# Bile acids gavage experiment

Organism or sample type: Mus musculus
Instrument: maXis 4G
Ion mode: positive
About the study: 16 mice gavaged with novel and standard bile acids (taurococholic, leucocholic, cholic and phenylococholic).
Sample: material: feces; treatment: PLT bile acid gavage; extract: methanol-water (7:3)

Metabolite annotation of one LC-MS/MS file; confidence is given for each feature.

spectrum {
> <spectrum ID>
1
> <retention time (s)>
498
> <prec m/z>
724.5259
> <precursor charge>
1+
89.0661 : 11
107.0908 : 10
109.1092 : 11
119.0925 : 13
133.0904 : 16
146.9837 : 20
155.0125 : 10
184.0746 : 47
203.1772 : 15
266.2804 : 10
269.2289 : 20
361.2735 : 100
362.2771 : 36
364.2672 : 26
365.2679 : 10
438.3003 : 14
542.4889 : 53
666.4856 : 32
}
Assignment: Composition C41H75NO7P+; not identified further. Likely class: Glycerophospholipids.
Peaks:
146.9837: C4H4O4P+
269.2289: C20H29+
361.2735: C23H37O3+
438.3003: C21H45NO6P+
666.4856: C38H69NO6P+ (loss of C3H6O)

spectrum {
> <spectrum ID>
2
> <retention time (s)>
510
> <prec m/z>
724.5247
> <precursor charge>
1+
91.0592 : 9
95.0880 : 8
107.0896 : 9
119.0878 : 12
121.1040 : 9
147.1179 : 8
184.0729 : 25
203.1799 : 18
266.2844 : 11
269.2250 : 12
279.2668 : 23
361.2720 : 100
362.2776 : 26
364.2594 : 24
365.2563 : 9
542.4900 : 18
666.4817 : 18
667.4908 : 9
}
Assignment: Composition C41H75NO7P+; not identified further. Likely class: Glycerophospholipids.
Peaks:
147.1179: C11H15+
184.0729: C5H15NO4P+
203.1799: C15H23+
266.2844: C18H36N+
269.2250: C20H29+
279.2668: C19H35O+
361.2720: C23H37O3+
364.2594: C18H39NO4P+
666.4817: C38H69NO6P+ (loss of C3H6O)

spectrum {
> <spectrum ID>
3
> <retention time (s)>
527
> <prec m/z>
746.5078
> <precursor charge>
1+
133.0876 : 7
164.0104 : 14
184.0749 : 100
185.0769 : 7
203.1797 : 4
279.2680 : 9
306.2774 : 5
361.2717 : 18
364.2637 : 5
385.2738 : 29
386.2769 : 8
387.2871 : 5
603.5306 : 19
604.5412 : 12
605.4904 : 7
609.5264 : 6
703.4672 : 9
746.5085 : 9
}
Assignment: Ion formula probably C43H73NO7P+. Likely class: Glycerophospholipids.
Peaks:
164.0104: C4H7NO4P+
203.1797: C15H23+
279.2680: C19H35O+
306.2774: C20H36NO+
361.2717: C23H37O3+
387.2871: C25H39O3+
609.5264: C41H69O3+
703.4672: C41H68O7P+ (loss of C2H5N)
746.5085: precursor

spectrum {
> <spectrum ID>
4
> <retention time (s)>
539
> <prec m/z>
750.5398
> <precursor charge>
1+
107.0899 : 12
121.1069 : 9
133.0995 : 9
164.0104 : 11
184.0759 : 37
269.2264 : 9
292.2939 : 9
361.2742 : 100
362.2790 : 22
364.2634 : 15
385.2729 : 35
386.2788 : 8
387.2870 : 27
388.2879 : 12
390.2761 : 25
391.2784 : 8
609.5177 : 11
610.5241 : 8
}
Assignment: Composition C43H77NO7P+; not identified further. Likely class: Glycerophospholipids.
Peaks:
164.0104: C4H7NO4P+
184.0759: C12H10NO+
269.2264: C20H29+
361.2742: C23H37O3+
387.2870: C25H39O3+
390.2761: C20H41NO4P+

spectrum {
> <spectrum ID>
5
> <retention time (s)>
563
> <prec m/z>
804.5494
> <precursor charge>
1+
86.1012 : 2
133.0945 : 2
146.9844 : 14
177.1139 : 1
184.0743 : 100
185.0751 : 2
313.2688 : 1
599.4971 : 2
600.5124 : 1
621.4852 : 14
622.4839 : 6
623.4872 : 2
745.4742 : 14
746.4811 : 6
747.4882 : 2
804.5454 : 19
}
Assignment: Lipid PC 38:7 (C46H78NO8P, [M+H]+); chains and positions are not fixed.
Peaks:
146.9844: C4H4O4P+
184.0743: C5H15NO4P+
746.4811: C42H69NO8P+ (loss of C4H10)

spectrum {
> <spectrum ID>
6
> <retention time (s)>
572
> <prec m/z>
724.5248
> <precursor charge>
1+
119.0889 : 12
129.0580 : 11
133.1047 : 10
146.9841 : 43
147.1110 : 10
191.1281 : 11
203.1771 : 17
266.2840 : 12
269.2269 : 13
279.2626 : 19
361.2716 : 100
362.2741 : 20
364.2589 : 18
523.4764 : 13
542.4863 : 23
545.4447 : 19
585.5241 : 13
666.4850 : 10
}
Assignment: Composition C41H75NO7P+; not identified further. Likely class: Glycerophospholipids.
Peaks:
146.9841: C4H4O4P+
191.1281: C9H19O4+
266.2840: C18H36N+
269.2269: C20H29+
361.2716: C23H37O3+
364.2589: C18H39NO4P+
585.5241: C39H69O3+
666.4850: C38H69NO6P+ (loss of C3H6O)

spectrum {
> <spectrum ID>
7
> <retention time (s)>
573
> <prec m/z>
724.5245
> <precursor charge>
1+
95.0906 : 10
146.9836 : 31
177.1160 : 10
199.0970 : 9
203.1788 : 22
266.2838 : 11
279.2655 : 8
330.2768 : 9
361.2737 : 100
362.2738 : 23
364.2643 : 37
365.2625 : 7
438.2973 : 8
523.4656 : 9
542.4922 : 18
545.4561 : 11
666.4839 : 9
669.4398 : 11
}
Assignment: Composition C41H75NO7P+; not identified further. Likely class: Glycerophospholipids.
Peaks:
146.9836: C4H4O4P+
199.0970: C10H15O4+
203.1788: C15H23+
266.2838: C18H36N+
361.2737: C23H37O3+
438.2973: C21H45NO6P+
542.4922: C36H64NO2+
545.4561: C35H61O4+
666.4839: C38H69NO6P+ (loss of C3H6O)

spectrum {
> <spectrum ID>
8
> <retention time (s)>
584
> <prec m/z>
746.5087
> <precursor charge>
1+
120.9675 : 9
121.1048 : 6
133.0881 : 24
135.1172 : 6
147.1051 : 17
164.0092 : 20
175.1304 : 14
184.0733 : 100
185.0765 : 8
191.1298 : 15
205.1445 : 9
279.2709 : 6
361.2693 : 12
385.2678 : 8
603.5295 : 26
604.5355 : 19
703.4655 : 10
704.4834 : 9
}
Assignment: Ion formula probably C43H73NO7P+. Likely class: Glycerophospholipids.
Peaks:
120.9675: C2H2O4P+
135.1172: C10H15+
184.0733: C5H15NO4P+
205.1445: C10H21O4+
279.2709: C19H35O+
703.4655: C41H68O7P+ (loss of C2H5N)

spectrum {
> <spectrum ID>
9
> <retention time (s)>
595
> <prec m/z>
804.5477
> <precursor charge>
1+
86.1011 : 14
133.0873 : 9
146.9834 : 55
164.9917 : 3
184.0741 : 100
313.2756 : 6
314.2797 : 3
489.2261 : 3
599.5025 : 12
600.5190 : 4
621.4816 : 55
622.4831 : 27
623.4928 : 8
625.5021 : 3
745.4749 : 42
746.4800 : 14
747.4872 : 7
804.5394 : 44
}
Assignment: Composition C44H80NNaO8P+; not identified further. Likely class: Glycerophospholipids.
Peaks:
313.2756: C19H37O3+
745.4749: C41H71NaO8P+ (loss of C3H9N)

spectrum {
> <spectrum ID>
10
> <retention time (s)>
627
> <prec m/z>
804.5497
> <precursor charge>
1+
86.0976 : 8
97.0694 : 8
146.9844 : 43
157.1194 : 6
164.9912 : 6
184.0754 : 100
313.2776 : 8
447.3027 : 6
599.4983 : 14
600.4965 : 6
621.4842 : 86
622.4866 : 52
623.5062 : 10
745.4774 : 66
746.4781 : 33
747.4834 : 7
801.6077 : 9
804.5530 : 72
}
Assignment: Composition C44H80NNaO8P+; not identified further. Likely class: Glycerophospholipids.
Peaks:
86.0976: C5H12N+
146.9844: C4H4O4P+
184.0754: C12H10NO+
745.4774: C41H71NaO8P+ (loss of C3H9N)
746.4781: C40H70NNaO8P+ (loss of C4H10)
804.5530: precursor

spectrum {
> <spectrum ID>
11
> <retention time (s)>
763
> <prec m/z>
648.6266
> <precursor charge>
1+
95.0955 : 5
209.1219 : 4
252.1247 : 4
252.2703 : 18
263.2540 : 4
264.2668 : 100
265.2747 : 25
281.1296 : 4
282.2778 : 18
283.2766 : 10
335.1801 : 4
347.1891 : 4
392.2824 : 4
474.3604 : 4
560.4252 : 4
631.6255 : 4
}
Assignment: Head-group and chain ions give ceramide: Cer 18:1;O2/24:1, C42H81NO3, [M+H]+.
Peaks:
252.2703: C17H34N+
264.2668: C18H34N+
282.2778: C18H36NO+
